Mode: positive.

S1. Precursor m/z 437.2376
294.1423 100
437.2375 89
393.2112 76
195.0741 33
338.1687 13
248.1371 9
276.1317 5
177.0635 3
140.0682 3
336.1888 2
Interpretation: C19H34N4NaO6+; most likely C19H34N4O6 as [M+Na]+. No structure assigned. Class: Polypeptides. tR 1.7 min.
Fragment ions: 437.2375: precursor; 393.2112: C17H30N4NaO5+ loss of C2H4O; 338.1687: C14H25N3NaO5+ loss of C5H9NO; 294.1423: C12H21N3NaO4+; 276.1317: C12H19N3NaO3+; 248.1371: C11H19N3NaO2+; 195.0741: C7H12N2NaO3+
Structure candidates for C19H34N4O6 [M+Na]+, most likely first: CC(C)C(NC(=O)C(NC(=O)C1CCCN1C(=O)C(N)C(C)O)C(C)C)C(=O)O (in silico): 0.12; CC(C)C(N)C(=O)N1CCCC1C(=O)NC(C(=O)NC(C(=O)O)C(C)C)C(C)O (in silico): 0.04; not listed: 0.84

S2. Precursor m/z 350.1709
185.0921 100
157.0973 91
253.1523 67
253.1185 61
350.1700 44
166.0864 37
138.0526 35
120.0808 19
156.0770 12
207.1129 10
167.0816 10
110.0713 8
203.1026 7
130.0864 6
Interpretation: The ion is C17H24N3O5+. tR 1.8 min.
Fragment ions: 350.1700: precursor; 253.1185: C12H17N2O4+ loss of C5H7NO; 207.1129: C11H15N2O2+; 203.1026: C8H15N2O4+; 185.0921: C8H13N2O3+; 167.0816: C8H11N2O2+; 166.0864: C9H12NO2+; 157.0973: C7H13N2O2+; 156.0770: C6H10N3O2+; 130.0864: C6H12NO2+; 120.0808: C8H10N+; 110.0713: C5H8N3+

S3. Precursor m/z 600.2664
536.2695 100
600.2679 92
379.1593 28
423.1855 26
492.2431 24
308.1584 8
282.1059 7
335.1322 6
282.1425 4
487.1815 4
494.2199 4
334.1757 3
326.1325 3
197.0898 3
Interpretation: C24H43N5NaO9S+; most likely C24H43N5O9S as [M+Na]+. No structure assigned. Class: Polypeptides. Another ion of the same compound would help confirm this. tR 1.7 min.
Fragment ions: 600.2679: precursor; 536.2695: C23H39N5NaO8+ loss of CH4OS; 492.2431: C21H35N5NaO7+; 308.1584: C13H23N3NaO4+; 282.1425: C11H21N3NaO4+

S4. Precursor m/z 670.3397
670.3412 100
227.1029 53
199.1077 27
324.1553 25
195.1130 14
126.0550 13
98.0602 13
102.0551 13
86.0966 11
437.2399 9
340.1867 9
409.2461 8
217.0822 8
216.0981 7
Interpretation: C29H48N7O11+; most likely C29H47N7O11 as [M+H]+. No structure assigned. Class: Polypeptides. tR 1.8 min.
Fragment ions: 670.3412: precursor; 340.1867: C16H26N3O5+; 324.1553: C15H22N3O5+; 227.1029: C10H15N2O4+; 217.0822: C8H13N2O5+; 216.0981: C8H14N3O4+; 199.1077: C9H15N2O3+; 195.1130: C10H15N2O2+; 126.0550: C6H8NO2+; 102.0551: C4H8NO2+; 98.0602: C5H8NO+; 86.0966: C5H12N+

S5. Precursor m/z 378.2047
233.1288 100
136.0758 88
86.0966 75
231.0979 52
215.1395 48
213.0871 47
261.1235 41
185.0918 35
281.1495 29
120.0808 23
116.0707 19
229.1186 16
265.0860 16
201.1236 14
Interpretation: C19H28N3O5+; most likely C19H27N3O5 as [M+H]+. No structure assigned. tR 1.8 min.
Fragment ions: 281.1495: C14H21N2O4+ loss of C5H7NO; 261.1235: C14H17N2O3+; 233.1288: C13H17N2O2+; 231.0979: C9H15N2O5+; 229.1186: C10H17N2O4+; 215.1395: C10H19N2O3+; 213.0871: C9H13N2O4+; 201.1236: C9H17N2O3+; 185.0918: C8H13N2O3+; 136.0758: C8H10NO+; 120.0808: C8H10N+; 116.0707: C5H10NO2+; 86.0966: C5H12N+
Structure candidates for C19H27N3O5 [M+H]+, most likely first: Pro-Tyr-Val, CC(C)C(NC(=O)C(Cc1ccc(O)cc1)NC(=O)C1CCCN1)C(=O)O: 0.48; not listed: 0.52

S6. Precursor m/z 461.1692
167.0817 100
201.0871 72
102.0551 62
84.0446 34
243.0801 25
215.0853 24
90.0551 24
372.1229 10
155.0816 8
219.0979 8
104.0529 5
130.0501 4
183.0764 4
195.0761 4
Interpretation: C18H29N4O8S+; most likely C18H28N4O8S as [M+H]+. No structure assigned. Class: Polypeptides. tR 1.7 min.
Fragment ions: 372.1229: C15H22N3O6S+ loss of C3H7NO2; 219.0979: C8H15N2O5+; 201.0871: C8H13N2O4+; 167.0817: C8H11N2O2+; 155.0816: C7H11N2O2+; 104.0529: C4H10NS+; 102.0551: C4H8NO2+; 90.0551: C3H8NO2+; 84.0446: C4H6NO+
Structure candidates, most likely first: CSCCC(NC(=O)C1CCC(=O)N1)C(=O)NC(CCC(=O)O)C(=O)NC(C)C(=O)O as [M+H]+ (in silico): 0.17; CSCCC(NC(=O)C(N)CCC(=O)O)C(=O)NC(CCC(=O)O)C(=O)NC(C)C(=O)O as [M+H-H2O]+ (in silico): 0.03; not listed: 0.80

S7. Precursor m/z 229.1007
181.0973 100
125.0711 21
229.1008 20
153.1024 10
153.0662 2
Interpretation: The ion is C10H17N2O2S+. tR 1.7 min.
Fragment ions: 229.1008: precursor; 181.0973: C9H13N2O2+ loss of CH4S; 153.1024: C8H13N2O+ loss of C2H4OS; 125.0711: C6H9N2O+

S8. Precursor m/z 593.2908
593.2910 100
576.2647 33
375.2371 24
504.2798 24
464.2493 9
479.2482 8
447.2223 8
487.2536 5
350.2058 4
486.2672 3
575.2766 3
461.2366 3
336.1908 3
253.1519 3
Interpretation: C25H42N6NaO9+; most likely C25H42N6O9 as [M+Na]+. No structure assigned. tR 1.8 min.
Fragment ions: 593.2910: precursor; 576.2647: C25H39N5NaO9+ loss of NH3; 504.2798: C23H39N5NaO6+ loss of C2H3NO3; 487.2536: C23H36N4NaO6+; 464.2493: C20H35N5NaO6+; 447.2223: C20H32N4NaO6+; 350.2058: C16H29N3NaO4+; 253.1519: C11H22N2NaO3+

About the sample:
The study covers: Pseudomonas, Bacillus
Instrument: Q Exactive
Time: 96 hours
Medium: LB
Project: Pseud Bac timecourse
Repository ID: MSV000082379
